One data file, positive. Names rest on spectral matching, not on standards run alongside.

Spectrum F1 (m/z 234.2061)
55.0540 | 2
69.0698 | 4
84.9594 | 2
88.0754 | 4 [C4H10NO+ loss of C8H18O2]
106.0858 | 6 [C4H12NO2+ loss of C8H16O]
118.0860 | 16 [C5H12NO2+ loss of C7H16O]
155.9742 | 3
172.1689 | 10 [C10H22NO+ loss of C2H6O2]
198.1848 | 2
211.0280 | 3
216.1953 | 100 [C12H26NO2+ loss of H2O]
226.8931 | 3
227.0204 | 3
234.2059 | 100 [C12H28NO3+ precursor]
Result: Ion C12H28NO3+, likely [M+H]+ of C12H27NO3; structure open. Likely class: Organonitrogen compounds. Observed at 5.2 min.
Structure candidates for C12H27NO3 [M+H]+, most likely first: 1-[bis(2-hydroxyethyl)amino]octan-2-ol, CCCCCCC(O)CN(CCO)CCO (0.07) | CCCCCC(O)CCN(CCO)CCO (in silico) (0.03) | something else (0.90)

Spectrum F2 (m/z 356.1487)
73.0468 | 4
87.0439 | 3 [C4H7O2+]
89.0593 | 3
91.0572 | 10
181.0651 | 4 [C13H9O+ loss of C7H13NO4]
193.0652 | 3 [C14H9O+ loss of C6H13NO4]
211.0749 | 7 [C14H11O2+ loss of C6H11NO3]
237.0905 | 3 [C16H13O2+ loss of C4H9NO3]
254.1168 | 20 [C16H16NO2+ loss of C4H6O3]
272.1278 | 3 [C16H18NO3+ loss of C4H4O2]
286.0094 | 4
296.1277 | 10 [C18H18NO3+ loss of C2H4O2]
314.1393 | 12
356.1483 | 100 [C20H22NO5+ precursor]
Result: Ion C20H22NO5+, likely [M+H]+ of C20H21NO5; structure open. Likely class: Morphinans. Observed at 5.4 min.
Structure candidates for C20H21NO5 [M+H]+, most likely first: CC(=O)Oc1ccc2c3c1OC1C(OC(C)=O)C=CC4C(C2)NCCC341 (in silico) (0.12) | CC(=O)OC1C=CC2C3Cc4ccc(O)c5c4C2(CCN3C(C)=O)C1O5 (0.06) | CC(=O)Oc1ccc2c3c1OC1C(=O)CCC4C(C2)N(C(C)=O)CCC314 (0.04) | something else (0.78)

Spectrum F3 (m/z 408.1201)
59.0493 | 7 [C3H7O+]
73.0283 | 7 [C3H5O2+]
80.0543 | 9
87.0439 | 15 [C4H7O2+]
89.0594 | 41
102.0674 | 6
103.0387 | 27 [C4H7O3+]
103.0754 | 3 [C5H11O2+]
133.0857 | 27
134.0885 | 2
155.0986 | 5 [C5H13F2N2O+]
177.1117 | 9
199.1252 | 3
408.1198 | 100 [C16H21F3N3O4S+ precursor]
Result: Best formula C16H20F3N3O4S as [M+H]+; not identified further. Observed at 5.4 min.

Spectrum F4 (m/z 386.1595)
74.0599 | 8 [C3H8NO+]
162.0910 | 2 [C10H12NO+]
204.1015 | 10 [C12H14NO2+ loss of C9H10O4]
215.0936 | 2
237.0910 | 3 [C16H13O2+ loss of C5H11NO4]
266.1180 | 2
267.1239 | 7 [C17H17NO2+•]
268.1337 | 4
310.1427 | 10 [C19H20NO3+ loss of C2H4O3]
326.1377 | 5 [C19H20NO4+ loss of C2H4O2]
327.1456 | 33 [C19H21NO4+•]
368.1484 | 8 [C21H22NO5+ loss of H2O]
369.1550 | 4 [C21H23NO5+•]
386.1589 | 100 [C21H24NO6+ precursor]
Result: Ion C21H24NO6+, likely [M+H]+ of C21H23NO6; structure open. Likely class: Morphinans. Observed at 5.5 min.

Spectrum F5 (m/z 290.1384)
68.0494 | 5 [C4H6N+]
91.0538 | 1 [C7H7+ loss of C9H13NO4]
94.0648 | 1 [C6H8N+ loss of C10H12O4]
105.0331 | 6 [C7H5O+ benzoyl]
108.0805 | 6 [C7H10N+ loss of C9H10O4]
119.0490 | 2 [C8H7O+ loss of C8H13NO3]
136.0754 | 51 [C8H10NO+ loss of C8H10O3]
168.1015 | 100 [C9H14NO2+ (*C1CC2CCC(N2)C1C(=O)OC)]
290.1380 | 27 [C16H20NO4+ precursor]
Result: [M+H]+, C16H19NO4, COC(=O)C1C2CCC(CC1OC(=O)c1ccccc1)N2, Norcocaine [level 2]. (Benzenoids > Benzene and substituted derivatives). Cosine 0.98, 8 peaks. Observed at 5.8 min.

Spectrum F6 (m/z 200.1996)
55.9344 | 2
57.0699 | 4 [C4H9+ loss of C8H17NO]
70.0649 | 5 [C4H8N+ loss of C8H18O]
71.0852 | 2 [C5H11+ loss of C7H15NO]
88.0752 | 14 [C4H10NO+ loss of C8H16]
88.9679 | 1
102.0909 | 14 [C5H12NO+ loss of C7H14]
128.9501 | 5
135.9447 | 2
146.9605 | 6
153.9550 | 2
158.9604 | 1
176.9707 | 3
200.1999 | 100 [C12H26NO+ precursor]
Result: Ion C12H26NO+, likely [M+H]+ of C12H25NO; structure open. Observed at 6.1 min.
Structure candidates for C12H25NO [M+H]+, most likely first: Dodecanamide, CCCCCCCCCCCC(N)=O (0.46) | N,N-Dimethyldecanamide, CCCCCCCCCC(=O)N(C)C (0.03) | something else (0.51)

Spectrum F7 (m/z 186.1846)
61.0104 | 10
74.0597 | 3
75.0258 | 4
77.0051 | 2
79.0206 | 25
81.0000 | 3
88.0753 | 100 [C4H10NO+ loss of C7H14]
93.0362 | 18
95.0155 | 10
107.0518 | 5
145.1037 | 8
163.1141 | 33
181.1245 | 2
186.1844 | 30 [C11H24NO+ precursor]
Result: The ion is C11H24NO+. Possibly formed in the source. Observed at 6.3 min.

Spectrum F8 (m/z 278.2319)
56.0494 | 2 [C3H6N+]
57.0698 | 1 [C4H9+]
58.0652 | 4 [C3H8N+]
71.0855 | 1 [C5H11+]
74.0597 | 3 [C3H8NO+]
86.0597 | 5 [C4H8NO+ loss of C10H24O3]
88.0752 | 3 [C4H10NO+ loss of C10H22O3]
104.0701 | 2 [C4H10NO2+ loss of C10H22O2]
166.1068 | 4 [C6H16NO4+ loss of C8H16]
186.1846 | 30 [C11H24NO+ loss of C3H8O3]
230.2105 | 10 [C13H28NO2+ loss of CH4O2]
255.8798 | 2
260.2002 | 1
278.2318 | 100 [C14H32NO4+ precursor]
Result: Ion C14H32NO4+, likely [M+H]+ of C14H31NO4; structure open. Likely class: Organonitrogen compounds. Observed at 6.4 min.
Structure candidates for C14H31NO4 [M+H]+, most likely first: CCCCCCCC[N+]([O-])(CCO)CCOCCO (in silico) (0.18) | 3-[2,3-dihydroxypropyl(octyl)amino]propane-1,2-diol, CCCCCCCCN(CC(O)CO)CC(O)CO (0.04) | something else (0.78)

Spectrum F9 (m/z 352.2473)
57.0700 | 6 [C4H9+]
70.0650 | 10 [C4H8N+]
88.0753 | 100 [C4H10NO+]
104.0703 | 6 [C4H10NO2+]
106.0858 | 15 [C4H12NO2+]
219.1731 | 16 [C15H23O+ loss of C5H11NO3]
291.1947 | 10 [C18H27O3+ loss of C2H7NO]
334.2362 | 78 [C20H32NO3+ loss of H2O]
352.2476 | 44 [C20H34NO4+ precursor]
Result: Ion C20H34NO4+, likely [M+H]+ of C20H33NO4; structure open. Likely class: Benzene and substituted derivatives. Observed at 6.6 min.
Structure candidates for C20H33NO4 [M+H]+, most likely first: CC(C)(C)c1cc(CC(=O)N(CCO)CCO)cc(C(C)(C)C)c1O (in silico) (0.13) | something else (0.87)

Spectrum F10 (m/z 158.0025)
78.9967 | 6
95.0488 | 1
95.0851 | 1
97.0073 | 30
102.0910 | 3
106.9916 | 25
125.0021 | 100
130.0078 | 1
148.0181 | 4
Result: Not annotated. Observed at 6.8 min.

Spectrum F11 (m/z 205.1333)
61.0392 | 2
73.0395 | 11 [C2H5N2O+ loss of C10H12]
84.9591 | 2
86.0961 | 1
105.0693 | 2
126.1274 | 2
128.9503 | 4
131.0851 | 1
133.1007 | 4 [C10H13+ loss of C2H4N2O]
145.1007 | 100 [C11H13+ loss of CH4N2O]
146.9609 | 5
176.9713 | 4
194.9823 | 3
205.1336 | 23 [C12H17N2O+ precursor]
Result: Ion C12H17N2O+, likely [M+H]+ of C12H16N2O; structure open. Observed at 6.8 min.
Structure candidates for C12H16N2O [M+H]+, most likely first: 4-methyl-4-(4-methylphenyl)-1,3-diazinan-2-one, Cc1ccc(C2(C)CCNC(=O)N2)cc1 (0.11) | 5,5-dimethyl-4-phenyl-1,3-diazinan-2-one, CC1(C)CNC(=O)NC1c1ccccc1 (0.07) | 4-methyl-4-(3-methylphenyl)-1,3-diazinan-2-one, Cc1cccc(C2(C)CCNC(=O)N2)c1 (0.03) | something else (0.79)

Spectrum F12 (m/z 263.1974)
57.0698 | 2
84.9594 | 4
95.0856 | 2
100.0864 | 3
123.0803 | 2
125.0822 | 9 [C5H9N4+ loss of C8H14N2]
148.0863 | 3
191.2268 | 2
203.1077 | 2
207.1346 | 94 [C9H15N6+ loss of C4H8]
208.8822 | 3
226.8929 | 5
257.8790 | 2
263.1975 | 100 [C13H23N6+ precursor]
Result: Ion C13H23N6+, likely [M+H]+ of C13H22N6; structure open. Likely class: Triazines. Observed at 7.0 min.
Structure candidates for C13H22N6 [M+H]+, most likely first: CC(C)(C)Nc1nc(NC2CC2)nc(NC2CC2)n1 (in silico) (0.16) | C=CCNc1nc(NCC=C)nc(NC(C)(C)C)n1 (in silico) (0.03) | something else (0.81)

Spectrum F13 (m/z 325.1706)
57.0699 | 5
58.0650 | 4
69.0697 | 5
81.0693 | 4
83.0851 | 5
95.0851 | 5
109.0445 | 62 [C7H6F+]
116.0488 | 9 [C8H6N+]
123.1162 | 4
166.0632 | 5
234.0708 | 10
262.1016 | 34 [C18H13FN+ loss of C2H9NO]
307.2625 | 4
325.1696 | 100 [C20H22FN2O+ precursor]
Result: Level 3: C20H21FN2O | [M+H]+ | Citalopram or isomer | CN(C)CCCC1(c2ccc(F)cc2)OCc2cc(C#N)ccc21. Class: Benzene and substituted derivatives. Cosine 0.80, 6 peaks. Observed at 7.0 min.

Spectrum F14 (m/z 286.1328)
63.9184 | 2
148.0479 | 1
158.0489 | 90
159.0336 | 2
212.0388 | 1
212.0593 | 21 [C7H10N5OS+ loss of C4H10O]
214.1109 | 7 [C8H16N5S+ loss of C3H4O2]
230.0699 | 69 [C7H12N5O2S+ loss of C4H8]
248.8787 | 1
268.1217 | 2
268.9783 | 1
286.1322 | 100 [C11H20N5O2S+ precursor]
Result: Ion C11H20N5O2S+, likely [M+H]+ of C11H19N5O2S; structure open. Likely class: Triazines. Observed at 7.1 min.
Structure candidates for C11H19N5O2S [M+H]+, most likely first: CSc1nc(NCCC(=O)O)nc(NC(C)(C)C)n1 (in silico) (0.06) | CNc1nc(NC(C)(C)C)nc(SCCC(=O)O)n1 (0.06) | something else (0.88)

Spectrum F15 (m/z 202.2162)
57.0699 | 21 [C4H9+ loss of C8H19NO]
62.0601 | 77 [C2H8NO+ loss of C10H20]
71.0853 | 17 [C5H11+ loss of C7H17NO]
73.0281 | 38
85.1008 | 13 [C6H13+ loss of C6H15NO]
120.9793 | 5
132.9664 | 9
156.1740 | 30 [C10H22N+ loss of C2H6O]
156.9743 | 6
178.9588 | 9
202.2158 | 100 [C12H28NO+ precursor]
Result: Ion C12H28NO+, likely [M+H]+ of C12H27NO; structure open. Observed at 7.2 min.
Structure candidates for C12H27NO [M+H]+, most likely first: 2-(decan-2-ylamino)ethanol, CCCCCCCCC(C)NCCO (0.34) | something else (0.66)

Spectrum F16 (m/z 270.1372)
70.0650 | 8 [C4H8N+]
86.0346 | 13
126.0658 | 31 [C5H8N3O+ loss of C6H12N2S]
150.0770 | 5 [C6H8N5+ loss of C5H12OS]
152.0562 | 4 [C5H6N5O+ loss of C6H14S]
157.0173 | 5 [C4H5N4OS+ loss of C7H15N]
168.0875 | 62 [C6H10N5O+ loss of C5H10S]
196.0646 | 56 [C7H10N5S+ loss of C4H10O]
197.0486 | 4 [C7H9N4OS+ loss of C4H11N]
214.0750 | 63 [C7H12N5OS+ loss of C4H8]
224.1496 | 4 [C10H18N5O+ loss of CH2S]
252.1270 | 29 [C11H18N5S+ loss of H2O]
255.1138 | 6
270.1375 | 100 [C11H20N5OS+ precursor]
Result: Ion C11H20N5OS+, likely [M+H]+ of C11H19N5OS; structure open. Likely class: Triazines. Observed at 7.6 min.
Structure candidates for C11H19N5OS [M+H]+, most likely first: CS(=O)c1nc(NC2CC2)nc(NC(C)(C)C)n1 (0.49) | something else (0.51)

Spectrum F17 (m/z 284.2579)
57.0701 | 1 [C4H9+]
83.0850 | 2 [C6H11+]
111.0806 | 1 [C7H11O+ loss of C10H23NO]
144.0625 | 10
156.1742 | 16 [C10H22N+ loss of C7H12O2]
174.1846 | 1 [C10H24NO+ loss of C7H10O]
184.1688 | 2 [C11H22NO+ loss of C6H12O]
212.2005 | 13 [C13H26NO+ loss of C4H8O]
224.9736 | 1
239.1848 | 4
284.2576 | 100 [C17H34NO2+ precursor]
Result: The ion is C17H34NO2+. Observed at 7.7 min.

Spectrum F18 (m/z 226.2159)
57.0699 | 4 [C4H9+ loss of C10H19NO]
69.0697 | 3 [C5H9+ loss of C9H19NO]
81.0696 | 7 [C6H9+ loss of C8H19NO]
83.0851 | 6 [C6H11+ loss of C8H17NO]
86.0597 | 10 [C4H8NO+ loss of C10H20]
95.0851 | 5 [C7H11+ loss of C7H17NO]
97.1008 | 4 [C7H13+ loss of C7H15NO]
100.0753 | 24 [C5H10NO+ loss of C9H18]
107.0851 | 4 [C8H11+ loss of C6H17NO]
121.1008 | 3 [C9H13+ loss of C5H15NO]
163.1475 | 7 [C12H19+ loss of C2H9NO]
180.1739 | 12 [C12H22N+ loss of C2H6O]
220.9052 | 2
226.2155 | 100 [C14H28NO+ precursor]
Result: The ion is C14H28NO+. Observed at 7.8 min.

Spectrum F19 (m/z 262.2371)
56.0496 | 3 [C3H6N+]
57.0700 | 4 [C4H9+]
58.0652 | 9 [C3H8N+]
71.0853 | 1
74.0599 | 8 [C3H8NO+ loss of C11H24O2]
84.9594 | 2
85.1005 | 1 [C6H13+ loss of C8H19NO3]
86.0595 | 2 [C4H8NO+ loss of C10H24O2]
88.0754 | 4 [C4H10NO+ loss of C10H22O2]
118.0856 | 3 [C5H12NO2+ loss of C9H20O]
122.0807 | 6 [C4H12NO3+ loss of C10H20]
214.2158 | 32 [C13H28NO+ loss of CH4O2]
244.2273 | 1
262.2369 | 100 [C14H32NO3+ precursor]
Result: The ion is C14H32NO3+. Observed at 7.8 min.

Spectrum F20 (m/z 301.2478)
70.0648 | 2
72.0442 | 4
88.0753 | 37 [C4H10NO+]
100.0752 | 3
116.0702 | 100 [C5H10NO2+ loss of C11H23NO]
118.0858 | 27 [C5H12NO2+ loss of C11H21NO]
156.1738 | 7 [C10H22N+ loss of C6H11NO3]
184.1690 | 80 [C11H22NO+ loss of C5H11NO2]
186.1845 | 72 [C11H24NO+ loss of C5H9NO2]
271.2357 | 2
301.2474 | 33 [C16H33N2O3+ precursor]
Result: The ion is C16H33N2O3+. Observed at 7.9 min.

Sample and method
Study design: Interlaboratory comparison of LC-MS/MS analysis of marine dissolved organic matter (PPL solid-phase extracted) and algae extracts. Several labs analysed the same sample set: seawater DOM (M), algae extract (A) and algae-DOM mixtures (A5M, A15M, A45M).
Method: laboratory 16
Run type: blank
Title: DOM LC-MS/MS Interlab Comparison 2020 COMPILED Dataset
